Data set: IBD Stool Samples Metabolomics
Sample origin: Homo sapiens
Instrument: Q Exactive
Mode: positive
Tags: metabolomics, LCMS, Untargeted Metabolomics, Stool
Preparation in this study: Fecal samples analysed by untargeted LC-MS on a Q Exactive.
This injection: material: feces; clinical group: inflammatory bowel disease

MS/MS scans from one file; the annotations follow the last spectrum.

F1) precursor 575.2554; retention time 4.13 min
[440.224, 1.000],[250.103, 0.673] "C17H13FN+",[292.150, 0.359] "C20H19FN+",[441.227, 0.301],[276.119, 0.248] "C19H15FN+",[380.166, 0.151],[251.106, 0.117],[422.213, 0.117],[362.155, 0.090],[293.153, 0.088]
F2) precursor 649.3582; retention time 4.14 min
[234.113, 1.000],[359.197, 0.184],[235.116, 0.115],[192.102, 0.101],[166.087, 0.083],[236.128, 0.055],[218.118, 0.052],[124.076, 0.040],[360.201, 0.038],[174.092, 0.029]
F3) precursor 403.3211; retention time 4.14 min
[385.311, 1.000] "C26H41O2+",[95.086, 0.391] "C7H11+",[253.195, 0.370],[386.314, 0.363],[145.102, 0.333] "C11H13+",[81.070, 0.309] "C6H9+",[129.091, 0.308] "C7H13O2+",[159.117, 0.253] "C12H15+",[109.101, 0.237] "C8H13+",[135.117, 0.228] "C10H15+"
F4) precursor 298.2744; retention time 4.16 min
[69.070, 1.000] "C5H9+",[83.086, 0.912] "C6H11+",[97.101, 0.892] "C7H13+",[298.274, 0.739] "C18H36NO2+ precursor",[95.086, 0.603] "C7H11+",[81.070, 0.482] "C6H9+",[111.117, 0.394] "C8H15+",[109.101, 0.322] "C8H13+",[245.227, 0.309] "C18H29+",[215.070, 0.300]
F5) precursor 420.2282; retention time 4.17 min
[295.144, 1.000] "C18H19N2O2+",[166.086, 0.679] "C9H12NO2+",[130.065, 0.324] "C9H8N+",[180.102, 0.208] "C10H14NO2+",[296.148, 0.198],[291.170, 0.119] "C16H23N2O3+",[303.170, 0.066] "C17H23N2O3+",[167.090, 0.066],[131.069, 0.031],[124.076, 0.030]
F6) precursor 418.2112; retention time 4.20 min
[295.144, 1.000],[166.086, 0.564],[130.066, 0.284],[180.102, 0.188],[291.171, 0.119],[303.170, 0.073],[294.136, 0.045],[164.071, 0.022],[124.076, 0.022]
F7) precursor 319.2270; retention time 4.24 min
[301.216, 1.000] "C20H29O2+",[163.112, 0.411] "C11H15O+",[95.086, 0.374] "C7H11+",[80.050, 0.325],[145.102, 0.289] "C11H13+",[133.102, 0.280] "C10H13+",[107.086, 0.277] "C8H11+",[283.206, 0.276] "C20H27O+",[105.070, 0.271] "C8H9+",[81.070, 0.270] "C6H9+"
F8) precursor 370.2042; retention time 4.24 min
[132.012, 1.000] "C4H6NO2S+",[370.205, 0.976] "C19H32NO4S+ precursor",[310.184, 0.742] "C17H28NO2S+",[324.199, 0.467] "C18H30NO2S+",[116.071, 0.265] "C5H10NO2+",[81.070, 0.217] "C6H9+",[264.179, 0.208] "C16H26NS+",[67.055, 0.196] "C5H7+",[95.086, 0.191] "C7H11+",[105.070, 0.154] "C8H9+"
F9) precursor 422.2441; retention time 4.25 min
[130.066, 1.000] "C9H8N+",[168.102, 0.475] "C9H14NO2+",[180.102, 0.292] "C10H14NO2+",[293.186, 0.234] "C16H25N2O3+",[131.069, 0.093],[108.081, 0.054] "C7H10N+",[169.106, 0.048],[294.190, 0.044],[150.092, 0.042] "C9H12NO+",[296.148, 0.039]
F10) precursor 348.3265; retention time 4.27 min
[348.326, 1.000] "C23H42NO+ precursor",[91.054, 0.467] "C7H7+",[256.264, 0.228] "C16H34NO+",[58.066, 0.162] "C3H8N+",[113.060, 0.041],[257.267, 0.036],[92.058, 0.031],[119.086, 0.014],[109.101, 0.012]
F11) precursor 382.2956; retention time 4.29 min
[165.091, 1.000] "C10H13O2+",[319.190, 0.949],[301.217, 0.647] "C20H29O2+",[301.180, 0.640],[133.102, 0.638] "C10H13+",[155.070, 0.630] "C8H11O3+",[187.148, 0.531] "C14H19+",[207.138, 0.531] "C13H19O2+",[95.086, 0.521] "C7H11+",[159.117, 0.475] "C12H15+"
F12) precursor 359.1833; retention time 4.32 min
[359.183, 1.000] "C19H28NaO5+ precursor",[341.173, 0.134] "C19H26NaO4+",[342.177, 0.023],[81.070, 0.016] "C6H9+",[95.086, 0.011] "C7H11+",[121.102, 0.011] "C9H13+",[67.055, 0.009] "C5H7+",[109.102, 0.008] "C8H13+",[234.113, 0.007],[133.102, 0.007] "C10H13+"
F13) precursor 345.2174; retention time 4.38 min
[345.218, 1.000] "C20H29N2O3+ precursor",[285.196, 0.998] "C18H25N2O+",[284.201, 0.337] "C19H26NO+",[147.056, 0.262] "C8H7N2O+",[146.060, 0.210] "C9H8NO+",[286.200, 0.175],[206.069, 0.158] "C10H10N2O3+•",[219.077, 0.136] "C11H11N2O3+",[273.185, 0.098] "C18H25O2+",[205.061, 0.067] "C10H9N2O3+"
F14) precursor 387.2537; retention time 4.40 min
[369.243, 1.000] "C24H33O3+",[387.254, 0.440] "C24H35O4+ precursor",[311.201, 0.312] "C21H27O2+",[109.065, 0.286] "C7H9O+",[97.065, 0.275] "C6H9O+",[323.237, 0.254] "C23H31O+",[351.232, 0.238] "C24H31O2+",[145.102, 0.234] "C11H13+",[370.246, 0.215],[173.096, 0.208] "C12H13O+"
F15) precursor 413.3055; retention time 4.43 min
[69.070, 1.000] "C5H9+",[269.190, 0.870] "C19H25O+",[251.180, 0.738] "C19H23+",[145.102, 0.528] "C11H13+",[413.306, 0.357] "C27H41O3+ precursor",[115.076, 0.352] "C6H11O2+",[241.195, 0.334] "C18H25+",[81.070, 0.285] "C6H9+",[147.117, 0.271] "C11H15+",[125.096, 0.267] "C8H13O+"
F16) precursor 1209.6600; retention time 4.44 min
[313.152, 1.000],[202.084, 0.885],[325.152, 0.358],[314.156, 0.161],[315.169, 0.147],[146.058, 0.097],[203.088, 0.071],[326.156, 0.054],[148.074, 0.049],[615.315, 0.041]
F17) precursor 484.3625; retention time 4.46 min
[413.305, 1.000] "C27H41O3+",[431.316, 0.325] "C27H43O4+",[414.309, 0.290],[432.319, 0.110],[159.117, 0.102] "C12H15+",[213.164, 0.090] "C16H21+",[367.300, 0.082],[145.101, 0.076] "C11H13+",[113.096, 0.073] "C7H13O+",[227.180, 0.069] "C17H23+"
F18) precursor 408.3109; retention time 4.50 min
[373.274, 1.000] "C24H37O3+",[355.263, 0.920] "C24H35O2+",[327.268, 0.596] "C23H35O+",[309.258, 0.399] "C23H33+",[391.284, 0.333] "C24H39O4+",[337.253, 0.311] "C24H33O+",[374.277, 0.263],[356.267, 0.242],[215.180, 0.219] "C16H23+",[147.117, 0.183] "C11H15+"
F19) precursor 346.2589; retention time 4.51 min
[293.211, 1.000] "C18H29O3+",[275.201, 0.750] "C18H27O2+",[311.222, 0.288] "C18H31O4+",[173.118, 0.229],[109.101, 0.198] "C8H13+",[95.086, 0.185] "C7H11+",[294.214, 0.184],[276.204, 0.180],[81.070, 0.172] "C6H9+",[121.101, 0.160] "C9H13+"
F20) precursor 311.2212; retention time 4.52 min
[209.118, 1.000] "C12H17O3+",[237.112, 0.850],[293.211, 0.469] "C18H29O3+",[95.086, 0.375] "C7H11+",[275.201, 0.348] "C18H27O2+",[121.101, 0.264] "C9H13+",[81.070, 0.243] "C6H9+",[109.101, 0.224] "C8H13+",[67.055, 0.203] "C5H7+",[277.217, 0.196]

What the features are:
F1 (575.2554): Level 3: C33H35FN2O6 | [M+H]+ | para-Hydroxyatorvastatin or isomer | CC(C)c1c(C(=O)Nc2ccc(O)cc2)c(-c2ccccc2)c(-c2ccc(F)cc2)n1CCC(O)CC(O)CC(=O)O Could also be ortho-Hydroxyatorvastatin (CC(C)c1c(C(=O)Nc2ccccc2O)c(-c2ccccc2)c(-c2ccc(F)cc2)n1CCC(O)CC(O)CC(=O)O).
F2 (649.3582): Unassigned.
F3 (403.3211): The ion is C26H43O3+. Class: Steroids and steroid derivatives. Estimated probability 1.00.
F4 (298.2744): The ion is C18H36NO2+.
F5 (420.2282): Tentative composition C25H30N3O3+. Estimated probability 0.61.
F6 (418.2112): No confident match or formula.
F7 (319.2270): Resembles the [M+H-2H2O]+ spectrum of FA 18:2;O3 (m/z 293.2111); the precursor differs by +C2H2. That gives C20H31O3+. The link is tentative.
F8 (370.2042): Likely formula C19H31NO4S ([M+H]+, ion C19H32NO4S+). Class: Carboxylic acids and derivatives. Estimated probability 0.86.
F9 (422.2441): Likely formula C25H31N3O3 ([M+H]+, ion C25H32N3O3+).
F10 (348.3265): Likely formula C23H42NO ([M]+, ion C23H42NO+). Class: Benzene and substituted derivatives. Estimated probability 0.90.
Structure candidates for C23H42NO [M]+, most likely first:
- CCCCCCCCCCCCC(O)C[N+](C)(C)Cc1ccccc1 (in silico): 0.08
- CC(O)CCCCCCCCCCCC[N+](C)(C)Cc1ccccc1 (in silico): 0.03
- not listed: 0.89
F11 (382.2956): Likely formula C22H36O4 ([M+NH4]+, ion C22H40NO4+).
F12 (359.1833): Likely formula C19H28O5 ([M+Na]+, ion C19H28NaO5+).
F13 (345.2174): Likely formula C20H28N2O3 ([M+H]+, ion C20H29N2O3+).
F14 (387.2537): The ion is C24H35O4+. Class: Steroids and steroid derivatives.
F15 (413.3055): The ion is C27H41O3+. Estimated probability 1.00. May be an in-source fragment of F17.
F16 (1209.6600): Not annotated.
F17 (484.3625): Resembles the [M+NH4]+ spectrum of trihydroxycholestanoic acid (CC(CCCC(C)C1CCC2C3C(O)CC4CC(O)CCC4(C)C3CC(O)C12C)C(=O)O, m/z 468.3684); the precursor differs by +O. That gives C27H46O6 ([M+NH4]+). Most simply an extra oxygen (hydroxylated or oxidized form), position undetermined. The formula is firmer than the structure.
F18 (408.3109): The ion is C24H42NO4+. Class: Steroids and steroid derivatives. Estimated probability 1.00.
F19 (346.2589): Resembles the [M+NH4]+ spectrum of alprostadil (CCCCCC(O)C=CC1C(O)CC(=O)C1CCCCCCC(=O)O, m/z 372.2744); the precursor differs by -C2H2. Ion C18H36NO5+, neutral C18H32O5. The formula is firmer than the structure.
F20 (311.2212): The ion is C18H31O4+. Estimated probability 1.00. Co-elutes with F19, which gives this ion as a fragment: possibly formed in the source.
